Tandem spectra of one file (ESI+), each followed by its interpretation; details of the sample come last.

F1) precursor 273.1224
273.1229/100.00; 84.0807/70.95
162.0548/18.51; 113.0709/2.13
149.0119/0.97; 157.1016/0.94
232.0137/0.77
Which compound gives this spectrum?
Ion C15H17N2O3+, likely [M+H]+ of C15H16N2O3; structure open. It comes off at 3.7 min.

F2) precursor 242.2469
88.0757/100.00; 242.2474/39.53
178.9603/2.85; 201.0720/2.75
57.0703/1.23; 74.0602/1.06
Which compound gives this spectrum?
Ion formula C15H32NO+; adduct and structure open. May be an in-source fragment. It comes off at 5.4 min.

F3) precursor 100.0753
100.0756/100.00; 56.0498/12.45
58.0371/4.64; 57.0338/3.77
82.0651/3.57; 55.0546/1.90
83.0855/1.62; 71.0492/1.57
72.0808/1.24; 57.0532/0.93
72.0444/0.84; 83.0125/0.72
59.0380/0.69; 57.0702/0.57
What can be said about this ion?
Ion formula C5H10NO+; adduct and structure open. It comes off at 0.9 min.

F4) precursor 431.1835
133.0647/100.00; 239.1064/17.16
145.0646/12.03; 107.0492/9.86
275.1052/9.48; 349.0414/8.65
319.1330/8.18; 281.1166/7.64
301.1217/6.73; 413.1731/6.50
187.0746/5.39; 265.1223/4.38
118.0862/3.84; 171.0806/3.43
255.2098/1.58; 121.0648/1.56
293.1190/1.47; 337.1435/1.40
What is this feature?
Ion formula C27H27O5+; adduct and structure open. It comes off at 4.6 min.

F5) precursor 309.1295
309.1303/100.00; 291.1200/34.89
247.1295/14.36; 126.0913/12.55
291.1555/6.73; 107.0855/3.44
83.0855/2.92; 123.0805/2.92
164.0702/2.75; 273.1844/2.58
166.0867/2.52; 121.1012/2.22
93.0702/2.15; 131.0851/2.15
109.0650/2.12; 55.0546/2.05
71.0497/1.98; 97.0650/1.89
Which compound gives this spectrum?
Ion C14H22NaO6+, likely [M+Na]+ of C14H22O6; structure open. It comes off at 3.6 min.

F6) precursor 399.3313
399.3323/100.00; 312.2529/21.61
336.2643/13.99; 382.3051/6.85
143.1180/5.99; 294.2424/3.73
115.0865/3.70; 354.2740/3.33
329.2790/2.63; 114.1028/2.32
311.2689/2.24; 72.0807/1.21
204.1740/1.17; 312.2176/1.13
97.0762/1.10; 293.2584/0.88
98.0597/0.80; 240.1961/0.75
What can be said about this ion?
Ion C21H43N4O3+, likely [M+H]+ of C21H42N4O3; structure open. It comes off at 4.5 min.

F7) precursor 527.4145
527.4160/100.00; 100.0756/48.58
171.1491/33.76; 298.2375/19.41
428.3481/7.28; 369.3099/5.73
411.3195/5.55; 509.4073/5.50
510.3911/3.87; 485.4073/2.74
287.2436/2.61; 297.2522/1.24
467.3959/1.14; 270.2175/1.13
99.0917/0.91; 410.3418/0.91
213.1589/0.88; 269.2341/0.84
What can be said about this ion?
Ion C28H55N4O5+, likely [M+H]+ of C28H54N4O5; structure open. Class: Fatty Acyls. It comes off at 4.3 min.

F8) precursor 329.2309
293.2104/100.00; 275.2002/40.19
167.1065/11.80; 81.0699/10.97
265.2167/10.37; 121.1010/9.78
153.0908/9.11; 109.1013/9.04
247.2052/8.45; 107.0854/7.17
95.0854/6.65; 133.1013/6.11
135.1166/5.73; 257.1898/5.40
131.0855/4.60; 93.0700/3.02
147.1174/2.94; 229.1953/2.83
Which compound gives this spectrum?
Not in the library, but it fragments like 3a-7,12-diketo-cholanic-acid (CC(CCC(=O)O)C1CCC2C3C(=O)CC4CC(O)CCC4(C)C3CC(=O)C12C) offset by -76.0313 = -C6H4. 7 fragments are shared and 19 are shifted. So [M+H]+ of C18H32O5. Treat the relationship as a lead only. It comes off at 5.8 min.

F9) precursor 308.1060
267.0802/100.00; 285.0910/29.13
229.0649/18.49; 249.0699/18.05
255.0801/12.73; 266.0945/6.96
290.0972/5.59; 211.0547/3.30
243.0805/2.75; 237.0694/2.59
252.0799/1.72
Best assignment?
Precursor ion composition C22H14NO+; no structure assigned. It comes off at 4.6 min.

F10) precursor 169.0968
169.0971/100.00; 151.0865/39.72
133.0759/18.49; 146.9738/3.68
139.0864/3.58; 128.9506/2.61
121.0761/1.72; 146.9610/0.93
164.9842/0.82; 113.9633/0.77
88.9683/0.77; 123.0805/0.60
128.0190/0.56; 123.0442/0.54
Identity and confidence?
Ion C8H13N2O2+, likely [M+H]+ of C8H12N2O2; structure open. It comes off at 2.2 min.
Chance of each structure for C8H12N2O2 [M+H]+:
2-[5-(2-hydroxyethyl)pyrazin-2-yl]ethanol, OCCc1cnc(CCO)cn1, p=0.34
2-[3-(2-hydroxyethyl)pyrazin-2-yl]ethanol, OCCc1nccnc1CCO, p=0.25
not listed, p=0.41

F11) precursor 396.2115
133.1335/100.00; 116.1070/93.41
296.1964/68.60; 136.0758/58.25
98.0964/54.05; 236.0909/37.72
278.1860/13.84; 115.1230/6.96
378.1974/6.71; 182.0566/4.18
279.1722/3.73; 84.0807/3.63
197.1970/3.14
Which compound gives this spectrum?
Ion C19H30N3O6+, likely [M+H]+ of C19H29N3O6; structure open. It comes off at 2.3 min.
Chance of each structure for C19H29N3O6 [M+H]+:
NCCCCC(CO)NC(=O)C(Cc1ccc(O)cc1)NC(=O)CCC(=O)O (in silico), p=0.12
not listed, p=0.88

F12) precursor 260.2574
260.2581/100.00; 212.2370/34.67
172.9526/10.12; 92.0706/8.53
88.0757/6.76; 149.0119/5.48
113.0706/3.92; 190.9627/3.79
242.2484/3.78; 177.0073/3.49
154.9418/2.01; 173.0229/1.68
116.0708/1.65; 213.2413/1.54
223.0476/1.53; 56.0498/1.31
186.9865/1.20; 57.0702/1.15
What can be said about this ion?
Ion formula C15H34NO2+; adduct and structure open. It comes off at 5.5 min.
Chance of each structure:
N-(2-hydroxyethyl)-N-methyldodecan-1-amine oxide, CCCCCCCCCCCC[N+](C)([O-])CCO as [M+H]+, p=0.20
dodecyl-bis(hydroxymethyl)-methylazanium, CCCCCCCCCCCC[N+](C)(CO)CO as [M]+, p=0.06
not listed, p=0.74

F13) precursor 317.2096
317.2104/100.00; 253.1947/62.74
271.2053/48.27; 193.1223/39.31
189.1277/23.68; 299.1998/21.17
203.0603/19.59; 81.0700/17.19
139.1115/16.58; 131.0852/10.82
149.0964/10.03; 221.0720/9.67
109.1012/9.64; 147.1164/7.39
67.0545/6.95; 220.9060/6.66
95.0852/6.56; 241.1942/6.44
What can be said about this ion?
Ion formula C20H29O3+; adduct and structure open. It comes off at 5.5 min.

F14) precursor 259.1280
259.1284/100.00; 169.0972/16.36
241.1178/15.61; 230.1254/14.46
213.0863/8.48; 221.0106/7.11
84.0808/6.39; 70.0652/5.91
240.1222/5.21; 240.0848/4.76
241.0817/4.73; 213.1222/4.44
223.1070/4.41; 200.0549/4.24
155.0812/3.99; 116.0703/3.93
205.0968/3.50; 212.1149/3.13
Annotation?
Ion formula C11H19N2O5+; adduct and structure open. It comes off at 0.7 min.

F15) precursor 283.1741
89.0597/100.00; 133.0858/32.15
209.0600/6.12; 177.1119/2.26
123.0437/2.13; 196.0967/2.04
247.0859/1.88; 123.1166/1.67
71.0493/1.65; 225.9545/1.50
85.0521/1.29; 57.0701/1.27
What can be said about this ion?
Ion formula C12H27O7+; adduct and structure open. Class: Organooxygen compounds. It comes off at 2.8 min.

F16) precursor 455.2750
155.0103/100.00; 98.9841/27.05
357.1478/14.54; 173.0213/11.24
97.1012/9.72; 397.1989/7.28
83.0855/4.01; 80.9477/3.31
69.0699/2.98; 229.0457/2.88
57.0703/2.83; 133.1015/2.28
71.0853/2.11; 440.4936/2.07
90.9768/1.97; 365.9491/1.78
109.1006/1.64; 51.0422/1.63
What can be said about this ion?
Ion C21H44O8P+, likely [M+H]+ of C21H43O8P; structure open. Class: Glycerophospholipids. It comes off at 7.9 min.

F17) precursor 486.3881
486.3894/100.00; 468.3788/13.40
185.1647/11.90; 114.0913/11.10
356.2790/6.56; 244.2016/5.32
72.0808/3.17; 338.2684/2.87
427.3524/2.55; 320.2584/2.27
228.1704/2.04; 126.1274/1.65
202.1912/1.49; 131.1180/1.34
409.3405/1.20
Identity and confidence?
Ion C26H52N3O5+, likely [M+H]+ of C26H51N3O5; structure open. It comes off at 4.4 min.

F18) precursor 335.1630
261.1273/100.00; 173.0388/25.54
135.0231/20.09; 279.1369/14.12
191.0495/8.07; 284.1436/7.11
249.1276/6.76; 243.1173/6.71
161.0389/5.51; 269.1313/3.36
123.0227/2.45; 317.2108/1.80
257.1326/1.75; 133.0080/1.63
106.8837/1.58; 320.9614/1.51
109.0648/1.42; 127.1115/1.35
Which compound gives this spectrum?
Tentative composition C22H23O3+. It comes off at 5.2 min.

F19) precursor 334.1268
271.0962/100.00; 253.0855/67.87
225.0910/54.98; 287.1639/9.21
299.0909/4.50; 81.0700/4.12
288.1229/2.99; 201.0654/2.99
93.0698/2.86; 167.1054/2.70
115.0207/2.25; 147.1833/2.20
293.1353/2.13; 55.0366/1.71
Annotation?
Ion C17H20NO6+, likely [M+NH4]+ of C17H16O6; structure open. It comes off at 3.8 min.

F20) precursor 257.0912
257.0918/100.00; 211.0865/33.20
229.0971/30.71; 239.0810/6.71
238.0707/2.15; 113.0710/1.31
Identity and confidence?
Ion C14H13N2O3+, likely [M+H]+ of C14H12N2O3; structure open. It comes off at 3.4 min.

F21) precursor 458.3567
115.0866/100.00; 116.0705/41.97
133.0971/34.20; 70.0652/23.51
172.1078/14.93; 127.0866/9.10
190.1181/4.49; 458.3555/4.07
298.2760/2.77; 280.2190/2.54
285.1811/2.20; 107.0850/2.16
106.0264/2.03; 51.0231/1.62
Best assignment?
Ion formula C24H48N3O5+; adduct and structure open. Class: Carboxylic acids and derivatives. It comes off at 5.9 min.

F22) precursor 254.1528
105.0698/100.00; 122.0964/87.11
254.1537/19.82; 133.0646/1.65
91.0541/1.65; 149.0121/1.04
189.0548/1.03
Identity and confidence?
Ion C17H20NO+, likely [M+H]+ of C17H19NO; structure open. Class: Fatty Acyls. It comes off at 5.8 min.

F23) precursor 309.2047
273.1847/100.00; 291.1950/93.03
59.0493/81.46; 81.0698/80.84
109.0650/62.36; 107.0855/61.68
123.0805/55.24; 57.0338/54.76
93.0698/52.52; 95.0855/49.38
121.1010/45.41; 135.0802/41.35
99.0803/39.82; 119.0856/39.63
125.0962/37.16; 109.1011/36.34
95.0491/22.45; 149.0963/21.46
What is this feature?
Ion formula C18H29O4+; adduct and structure open. It comes off at 4.3 min.

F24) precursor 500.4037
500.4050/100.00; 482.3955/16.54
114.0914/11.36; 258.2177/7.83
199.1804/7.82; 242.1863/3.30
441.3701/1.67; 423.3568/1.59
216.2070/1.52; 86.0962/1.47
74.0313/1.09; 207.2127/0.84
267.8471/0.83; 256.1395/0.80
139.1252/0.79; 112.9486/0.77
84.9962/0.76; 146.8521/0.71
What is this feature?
Tentative composition C27H54N3O5+. It comes off at 4.4 min.

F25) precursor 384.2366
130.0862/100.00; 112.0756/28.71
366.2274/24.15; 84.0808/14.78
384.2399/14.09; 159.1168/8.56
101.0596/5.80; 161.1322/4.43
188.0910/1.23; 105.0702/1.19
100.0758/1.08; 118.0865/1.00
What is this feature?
Ion formula C20H34NO6+; adduct and structure open. Class: Prenol lipids. It comes off at 3.2 min.

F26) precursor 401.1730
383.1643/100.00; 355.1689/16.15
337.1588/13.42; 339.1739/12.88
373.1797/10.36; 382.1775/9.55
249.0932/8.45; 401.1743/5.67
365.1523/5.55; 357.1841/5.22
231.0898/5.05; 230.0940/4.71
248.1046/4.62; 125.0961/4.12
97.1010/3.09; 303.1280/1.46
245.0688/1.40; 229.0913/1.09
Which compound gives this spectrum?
The ion is best explained as C26H25O4+. It comes off at 3.9 min.

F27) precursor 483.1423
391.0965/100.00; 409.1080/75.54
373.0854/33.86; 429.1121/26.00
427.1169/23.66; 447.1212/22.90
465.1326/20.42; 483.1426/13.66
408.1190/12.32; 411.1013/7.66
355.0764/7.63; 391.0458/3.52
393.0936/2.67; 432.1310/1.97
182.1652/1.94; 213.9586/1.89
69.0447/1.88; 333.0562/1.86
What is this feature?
Formula only (level 4): ion C29H23O7+; adduct uncertain. It comes off at 2.7 min.

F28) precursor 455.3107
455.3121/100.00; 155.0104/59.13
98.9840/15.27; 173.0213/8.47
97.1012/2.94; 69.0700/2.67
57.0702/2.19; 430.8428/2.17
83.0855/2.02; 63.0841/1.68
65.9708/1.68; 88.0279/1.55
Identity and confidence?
Ion C27H44NaO4+, likely [M+Na]+ of C27H44O4; structure open. This ion alone may not settle the call. It comes off at 8.2 min.

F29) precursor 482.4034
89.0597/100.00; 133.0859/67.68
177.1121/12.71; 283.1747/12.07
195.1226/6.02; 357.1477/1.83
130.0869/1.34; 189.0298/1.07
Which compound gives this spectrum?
Ion C25H56NO7+, likely [M+NH4]+ of C25H52O7; structure open. Class: Organooxygen compounds. It comes off at 8.4 min.
Chance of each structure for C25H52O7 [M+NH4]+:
CCCCCCCCCCCCCOCCOCCOCCOCCOCCOCCO, p=0.28
CCCCCCCCCCCC(C)OCCOCCOCCOCCOCCOCCO (in silico), p=0.06
not listed, p=0.66

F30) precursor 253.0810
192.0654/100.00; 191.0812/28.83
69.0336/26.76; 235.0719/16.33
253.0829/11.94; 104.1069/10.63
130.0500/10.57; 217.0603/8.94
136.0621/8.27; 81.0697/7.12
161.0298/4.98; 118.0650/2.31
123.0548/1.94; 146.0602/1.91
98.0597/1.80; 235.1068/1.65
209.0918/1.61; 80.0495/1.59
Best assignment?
Tentative composition C11H13N2O5+. It comes off at 2.2 min.

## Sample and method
Species: Ceratotherium simum
Acquired on: Q Exactive
Study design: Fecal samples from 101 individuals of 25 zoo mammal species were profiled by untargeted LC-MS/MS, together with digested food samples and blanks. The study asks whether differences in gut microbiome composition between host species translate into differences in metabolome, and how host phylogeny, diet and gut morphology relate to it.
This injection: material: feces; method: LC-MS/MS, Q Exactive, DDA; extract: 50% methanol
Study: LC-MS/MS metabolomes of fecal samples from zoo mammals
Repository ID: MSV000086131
